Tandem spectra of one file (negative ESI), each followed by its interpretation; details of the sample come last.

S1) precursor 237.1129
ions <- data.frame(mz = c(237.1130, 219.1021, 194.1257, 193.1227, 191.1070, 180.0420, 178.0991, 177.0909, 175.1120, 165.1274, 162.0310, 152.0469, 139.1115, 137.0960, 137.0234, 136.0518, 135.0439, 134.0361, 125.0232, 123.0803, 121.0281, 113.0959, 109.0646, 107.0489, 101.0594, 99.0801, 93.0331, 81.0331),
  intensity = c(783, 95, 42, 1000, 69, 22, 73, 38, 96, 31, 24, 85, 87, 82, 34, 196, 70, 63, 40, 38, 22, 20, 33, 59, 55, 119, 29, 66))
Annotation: Ion formula C13H17O4-; adduct and structure open. Confidence 0.99. Collision energy 27.5.
Peak formulas, by exact mass: 191.1070: C12H15O2- (CH2O2 lost); 193.1227: C12H17O2- (CO2 lost); 219.1021: C13H15O3- (H2O lost); 237.1130: precursor

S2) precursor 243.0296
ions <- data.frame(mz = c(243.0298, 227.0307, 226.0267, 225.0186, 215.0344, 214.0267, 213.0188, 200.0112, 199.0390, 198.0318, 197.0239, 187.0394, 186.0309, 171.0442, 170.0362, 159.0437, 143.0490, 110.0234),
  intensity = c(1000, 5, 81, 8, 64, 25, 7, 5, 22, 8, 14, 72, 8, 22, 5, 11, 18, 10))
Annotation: Ion formula C13H7O5-; adduct and structure open. Confidence 1.00. Collision energy 27.5.
Peak formulas, by exact mass: 187.0394: C11H7O3- (C2O2 lost); 215.0344: C12H7O4- (CO lost); 243.0298: precursor

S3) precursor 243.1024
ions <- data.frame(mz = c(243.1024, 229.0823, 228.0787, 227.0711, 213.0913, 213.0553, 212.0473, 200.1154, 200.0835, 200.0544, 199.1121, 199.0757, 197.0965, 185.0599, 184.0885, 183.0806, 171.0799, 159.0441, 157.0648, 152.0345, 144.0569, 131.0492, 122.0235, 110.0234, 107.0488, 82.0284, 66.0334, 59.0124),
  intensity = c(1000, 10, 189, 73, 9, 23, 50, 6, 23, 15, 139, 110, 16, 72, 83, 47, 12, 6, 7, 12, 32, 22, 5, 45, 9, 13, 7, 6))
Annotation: Ion formula C15H15O3-; adduct and structure open. Confidence 1.00. Collision energy 27.5.
Peak formulas, by exact mass: 197.0965: C14H13O- (CH2O2 lost); 199.0757: C13H11O2- (C2H4O lost); 199.1121: C14H15O- (CO2 lost); 213.0553: C13H9O3- (C2H6 lost); 227.0711: C14H11O3- (CH4 lost); 228.0787: C14H12O3-•; 243.1024: precursor

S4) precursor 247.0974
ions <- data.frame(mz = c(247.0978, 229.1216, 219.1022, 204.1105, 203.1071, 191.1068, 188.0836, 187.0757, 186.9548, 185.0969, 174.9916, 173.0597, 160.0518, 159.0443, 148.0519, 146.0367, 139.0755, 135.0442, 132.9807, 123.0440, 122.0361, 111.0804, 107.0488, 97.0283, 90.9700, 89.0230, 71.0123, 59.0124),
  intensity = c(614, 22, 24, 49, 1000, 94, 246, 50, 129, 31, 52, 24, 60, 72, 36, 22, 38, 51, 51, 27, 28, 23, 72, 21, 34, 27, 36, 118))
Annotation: Ion C14H15O4-, likely [M-H]- of C14H16O4; structure open. Confidence 0.91. Collision energy 27.5.
Peak formulas, by exact mass: 187.0757: C12H11O2- (C2H4O2 lost); 188.0836: C12H12O2-•; 203.1071: C13H15O2- (CO2 lost); 247.0978: precursor
Ranked candidates for C14H16O4 [M-H]-: Raistrickione E, Cc1c(O)cc(C(=O)C2=CCCC(C)O2)cc1O 0.07; 3,4-dihydroxy-5-prenylcinnamic acid, CC(C)=CCc1cc(C=CC(=O)O)cc(O)c1O 0.04; not listed 0.89

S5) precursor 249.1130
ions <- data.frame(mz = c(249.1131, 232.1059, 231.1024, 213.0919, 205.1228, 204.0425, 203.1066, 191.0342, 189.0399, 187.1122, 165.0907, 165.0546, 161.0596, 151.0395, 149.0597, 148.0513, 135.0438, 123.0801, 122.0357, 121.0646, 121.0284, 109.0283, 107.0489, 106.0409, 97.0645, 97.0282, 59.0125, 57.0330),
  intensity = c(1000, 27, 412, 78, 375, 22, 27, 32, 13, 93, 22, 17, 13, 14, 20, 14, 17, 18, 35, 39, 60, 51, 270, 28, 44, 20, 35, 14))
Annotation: Ion formula C14H17O4-; adduct and structure open. Confidence 0.99. Collision energy 27.5.
Peak formulas, by exact mass: 187.1122: C13H15O- (CH2O3 lost); 205.1228: C13H17O2- (CO2 lost); 213.0919: C14H13O2- (2 H2O lost); 231.1024: C14H15O3- (H2O lost); 249.1131: precursor

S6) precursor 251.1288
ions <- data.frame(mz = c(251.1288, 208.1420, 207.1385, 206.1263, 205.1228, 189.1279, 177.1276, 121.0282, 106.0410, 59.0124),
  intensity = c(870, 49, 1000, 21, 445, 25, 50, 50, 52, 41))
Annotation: Ion formula C14H19O4-; adduct and structure open. Confidence 1.00. Collision energy 27.5.
Peak formulas, by exact mass: 205.1228: C13H17O2- (CH2O2 lost); 207.1385: C13H19O2- (CO2 lost); 251.1288: precursor

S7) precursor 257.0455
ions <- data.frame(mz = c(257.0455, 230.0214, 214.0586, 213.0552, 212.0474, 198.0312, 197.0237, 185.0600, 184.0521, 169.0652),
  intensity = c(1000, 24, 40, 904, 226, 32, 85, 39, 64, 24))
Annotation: Ion C14H9O5-, likely [M-H]- of C14H10O5; structure open. Confidence 0.98. Collision energy 27.5.
Peak formulas, by exact mass: 212.0474: C13H8O3-•; 213.0552: C13H9O3- (CO2 lost); 257.0455: precursor

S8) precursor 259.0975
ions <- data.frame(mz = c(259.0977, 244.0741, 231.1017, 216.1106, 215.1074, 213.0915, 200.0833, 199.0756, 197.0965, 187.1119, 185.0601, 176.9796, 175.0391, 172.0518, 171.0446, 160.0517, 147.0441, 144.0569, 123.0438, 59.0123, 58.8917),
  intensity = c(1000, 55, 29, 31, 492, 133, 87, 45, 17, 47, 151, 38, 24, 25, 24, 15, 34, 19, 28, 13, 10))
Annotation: Ion formula C15H15O4-; adduct and structure open. Confidence 1.00. Collision energy 27.5.
Peak formulas, by exact mass: 171.0446: C11H7O2- (C4H8O2 lost); 185.0601: C12H9O2- (C3H6O2 lost); 213.0915: C14H13O2- (CH2O2 lost); 215.1074: C14H15O2- (CO2 lost); 244.0741: C14H12O4-•; 259.0977: precursor

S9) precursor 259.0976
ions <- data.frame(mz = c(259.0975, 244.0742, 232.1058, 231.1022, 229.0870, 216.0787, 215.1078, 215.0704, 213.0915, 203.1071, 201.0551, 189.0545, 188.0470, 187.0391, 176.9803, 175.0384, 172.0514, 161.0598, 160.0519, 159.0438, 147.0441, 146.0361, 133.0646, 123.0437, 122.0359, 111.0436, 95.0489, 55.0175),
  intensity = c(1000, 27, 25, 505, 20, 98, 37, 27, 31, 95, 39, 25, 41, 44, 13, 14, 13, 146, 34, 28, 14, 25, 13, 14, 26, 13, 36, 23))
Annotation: Ion formula C15H15O4-; adduct and structure open. Confidence 1.00. Collision energy 27.5.
Peak formulas, by exact mass: 201.0551: C12H9O3- (C3H6O lost); 203.1071: C13H15O2- (C2O2 lost); 213.0915: C14H13O2- (CH2O2 lost); 215.1078: C14H15O2- (CO2 lost); 216.0787: C13H12O3-•; 231.1022: C14H15O3- (CO lost); 259.0975: precursor

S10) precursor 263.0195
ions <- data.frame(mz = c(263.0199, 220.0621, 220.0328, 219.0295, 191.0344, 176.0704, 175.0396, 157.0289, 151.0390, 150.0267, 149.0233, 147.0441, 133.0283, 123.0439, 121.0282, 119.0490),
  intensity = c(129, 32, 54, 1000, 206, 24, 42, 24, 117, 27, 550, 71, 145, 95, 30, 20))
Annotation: Ion C12H7O7-, likely [M-H]- of C12H8O7; structure open. Confidence 0.99. Collision energy 27.5.
Peak formulas, by exact mass: 175.0396: C10H7O3- (C2O4 lost); 191.0344: C10H7O4- (C2O3 lost); 219.0295: C11H7O5- (CO2 lost); 263.0199: precursor
Ranked candidates for C12H8O7 [M-H]-: O=C(O)C=C1OC(=O)C(c2ccc(O)c(O)c2)=C1O (in silico) 0.12; not listed 0.88

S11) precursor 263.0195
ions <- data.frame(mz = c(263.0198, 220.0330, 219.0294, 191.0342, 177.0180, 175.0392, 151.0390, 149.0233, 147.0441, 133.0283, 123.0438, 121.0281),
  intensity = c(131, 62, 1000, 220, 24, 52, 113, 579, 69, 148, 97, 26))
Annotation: Ion C12H7O7-, likely [M-H]- of C12H8O7; structure open. Confidence 0.99. Collision energy 27.5.
Peak formulas, by exact mass: 191.0342: C10H7O4- (C2O3 lost); 219.0294: C11H7O5- (CO2 lost); 263.0198: precursor
Ranked candidates for C12H8O7 [M-H]-: O=C(O)C=C1OC(=O)C(c2ccc(O)c(O)c2)=C1O (in silico) 0.12; not listed 0.88

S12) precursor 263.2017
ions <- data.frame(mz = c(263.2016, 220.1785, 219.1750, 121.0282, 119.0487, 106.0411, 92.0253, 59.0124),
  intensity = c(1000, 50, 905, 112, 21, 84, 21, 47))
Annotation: Ion C17H27O2-, likely [M-H]- of C17H28O2; structure open. Confidence 0.99. Collision energy 27.5.
Peak formulas, by exact mass: 219.1750: C15H23O- (C2H4O lost); 263.2016: precursor
Ranked candidates for C17H28O2 [M-H]-: tergitol, CCCCCCCCCc1ccc(OCCO)cc1 0.30; not listed 0.70

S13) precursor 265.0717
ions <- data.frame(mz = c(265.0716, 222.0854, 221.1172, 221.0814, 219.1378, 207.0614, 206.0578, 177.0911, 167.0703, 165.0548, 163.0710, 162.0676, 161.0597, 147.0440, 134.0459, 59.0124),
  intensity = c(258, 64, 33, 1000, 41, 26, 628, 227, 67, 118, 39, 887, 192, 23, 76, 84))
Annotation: Ion C13H13O6-, likely [M-H]- of C13H14O6; structure open. Confidence 0.99. Collision energy 27.5.
Peak formulas, by exact mass: 206.0578: C11H10O4-•; 221.0814: C12H13O4- (CO2 lost); 265.0716: precursor

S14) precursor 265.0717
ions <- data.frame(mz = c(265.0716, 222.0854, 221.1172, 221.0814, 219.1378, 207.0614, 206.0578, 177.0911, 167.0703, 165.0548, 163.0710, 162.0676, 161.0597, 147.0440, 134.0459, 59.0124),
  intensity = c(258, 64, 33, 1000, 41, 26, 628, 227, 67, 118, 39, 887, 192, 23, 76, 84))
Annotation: Ion C13H13O6-, likely [M-H]- of C13H14O6; structure open. Confidence 0.99. Collision energy 27.5.
Peak formulas, by exact mass: 206.0578: C11H10O4-•; 221.0814: C12H13O4- (CO2 lost); 265.0716: precursor

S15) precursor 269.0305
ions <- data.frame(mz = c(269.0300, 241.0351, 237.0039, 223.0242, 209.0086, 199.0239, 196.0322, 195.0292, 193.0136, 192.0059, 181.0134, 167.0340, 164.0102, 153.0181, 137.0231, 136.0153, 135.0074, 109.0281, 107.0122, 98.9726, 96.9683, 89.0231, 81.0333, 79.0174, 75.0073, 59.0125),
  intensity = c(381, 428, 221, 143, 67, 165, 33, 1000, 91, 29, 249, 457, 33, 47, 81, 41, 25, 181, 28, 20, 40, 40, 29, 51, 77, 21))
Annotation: Ion formula C11H9O8-; adduct and structure open. Confidence 1.00. Collision energy 27.5.
Peak formulas, by exact mass: 193.0136: C9H5O5- (C2H4O3 lost); 195.0292: C9H7O5- (C2H2O3 lost); 209.0086: C9H5O6- (C2H4O2 lost); 223.0242: C10H7O6- (CH2O2 lost); 241.0351: C10H9O7- (CO lost); 269.0300: precursor

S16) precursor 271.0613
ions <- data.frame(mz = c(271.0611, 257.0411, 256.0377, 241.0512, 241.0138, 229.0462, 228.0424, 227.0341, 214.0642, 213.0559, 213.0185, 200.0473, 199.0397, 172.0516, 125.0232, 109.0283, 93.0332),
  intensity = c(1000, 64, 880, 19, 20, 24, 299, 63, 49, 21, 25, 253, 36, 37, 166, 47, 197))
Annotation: Ion formula C15H11O5-; adduct and structure open. Confidence 1.00. Collision energy 27.5.
Peak formulas, by exact mass: 199.0397: C12H7O3- (C3H4O2 lost); 200.0473: C12H8O3-•; 228.0424: C13H8O4-•; 256.0377: C14H8O5-•; 271.0611: precursor

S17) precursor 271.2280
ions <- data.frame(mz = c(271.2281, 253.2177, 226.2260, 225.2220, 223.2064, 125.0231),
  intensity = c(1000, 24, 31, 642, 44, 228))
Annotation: C16H32O3, seen as [M-H]-. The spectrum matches 16-hydroxypalmitic acid, O=C(O)CCCCCCCCCCCCCCCO (MSI level 2). Lipid shorthand: FA 16:0;O. The isomer 2-hydroxypalmitic acid fits about as well. Collision energy 27.5.
Peak formulas, by exact mass: 223.2064: C15H27O- (CH4O2 lost); 225.2220: C15H29O- (CH2O2 lost); 253.2177: C16H29O2- (H2O lost); 271.2281: precursor

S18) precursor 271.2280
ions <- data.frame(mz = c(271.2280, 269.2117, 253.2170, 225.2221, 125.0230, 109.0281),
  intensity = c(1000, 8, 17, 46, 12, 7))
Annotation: Ion formula C16H31O3-; adduct and structure open. Confidence 1.00. Collision energy 27.5.
Peak formulas, by exact mass: 225.2221: C15H29O- (CH2O2 lost); 253.2170: C16H29O2- (H2O lost); 271.2280: precursor

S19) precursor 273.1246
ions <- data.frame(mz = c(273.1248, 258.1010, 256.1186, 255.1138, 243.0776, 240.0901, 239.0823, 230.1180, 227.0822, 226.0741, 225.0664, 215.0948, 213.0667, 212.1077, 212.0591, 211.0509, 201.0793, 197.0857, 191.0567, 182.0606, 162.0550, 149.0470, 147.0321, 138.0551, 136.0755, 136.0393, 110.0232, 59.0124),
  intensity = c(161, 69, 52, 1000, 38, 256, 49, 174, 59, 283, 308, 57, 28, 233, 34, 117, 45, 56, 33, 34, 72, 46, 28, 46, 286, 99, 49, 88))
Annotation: Ion C15H17N2O3-, likely [M-H]- of C15H18N2O3; structure open. Confidence 0.98. Collision energy 27.5.
Peak formulas, by exact mass: 211.0509: C12H7N2O2- (C3H10O lost); 212.1077: C14H14NO- (CH3NO2 lost); 225.0664: C13H9N2O2- (C2H8O lost); 226.0741: C13H10N2O2-•; 227.0822: C13H11N2O2- (C2H6O lost); 230.1180: C14H16NO2- (HNCO lost); 239.0823: C14H11N2O2- (CH6O lost); 240.0901: C14H12N2O2-•; 255.1138: C15H15N2O2- (H2O lost); 273.1248: precursor

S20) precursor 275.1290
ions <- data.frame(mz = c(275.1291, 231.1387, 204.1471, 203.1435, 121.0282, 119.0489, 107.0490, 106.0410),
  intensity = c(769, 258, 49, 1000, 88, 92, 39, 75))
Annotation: Ion C16H19O4-, likely [M-H]- of C16H20O4; structure open. Confidence 0.91. Collision energy 27.5.
Peak formulas, by exact mass: 203.1435: C14H19O- (C2O3 lost); 231.1387: C15H19O2- (CO2 lost); 275.1291: precursor

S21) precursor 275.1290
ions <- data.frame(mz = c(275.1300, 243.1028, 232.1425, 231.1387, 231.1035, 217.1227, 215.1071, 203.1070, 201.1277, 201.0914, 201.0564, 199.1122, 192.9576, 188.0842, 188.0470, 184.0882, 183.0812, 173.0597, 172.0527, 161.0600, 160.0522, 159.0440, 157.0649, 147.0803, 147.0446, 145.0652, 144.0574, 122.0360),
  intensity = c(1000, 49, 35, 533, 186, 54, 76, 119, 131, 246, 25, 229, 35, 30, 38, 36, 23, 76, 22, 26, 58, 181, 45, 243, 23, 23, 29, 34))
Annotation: Ion formula C16H19O4-; adduct and structure open. Confidence 0.99. Collision energy 27.5.
Peak formulas, by exact mass: 145.0652: C10H9O-; 147.0446: C9H7O2-; 160.0522: C10H8O2-•; 183.0812: C13H11O- (C3H8O3 lost); 199.1122: C14H15O- (C2H4O3 lost); 201.0564: C12H9O3- (C4H10O lost); 201.0914: C13H13O2- (C3H6O2 lost); 201.1277: C14H17O- (C2H2O3 lost); 203.1070: C13H15O2- (C3H4O2 lost); 215.1071: C14H15O2- (C2H4O2 lost); 217.1227: C14H17O2- (C2H2O2 lost); 231.1035: C14H15O3- (C2H4O lost); 231.1387: C15H19O2- (CO2 lost); 243.1028: C15H15O3- (CH4O lost); 275.1300: precursor

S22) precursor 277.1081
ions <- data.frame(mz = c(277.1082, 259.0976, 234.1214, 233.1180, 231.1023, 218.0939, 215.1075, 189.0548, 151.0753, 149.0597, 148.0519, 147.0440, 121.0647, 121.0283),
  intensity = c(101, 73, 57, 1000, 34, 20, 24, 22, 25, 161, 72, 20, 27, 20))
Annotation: Ion formula C15H17O5-; adduct and structure open. Confidence 1.00. Collision energy 27.5.
Peak formulas, by exact mass: 233.1180: C14H17O3- (CO2 lost); 259.0976: C15H15O4- (H2O lost); 277.1082: precursor

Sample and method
Species named by the depositors: Ginkgo biloba
Acquired on: Q Exactive
Title: Reference metabolome of Ginkgo biloba, several tissues, redundant spectra removed
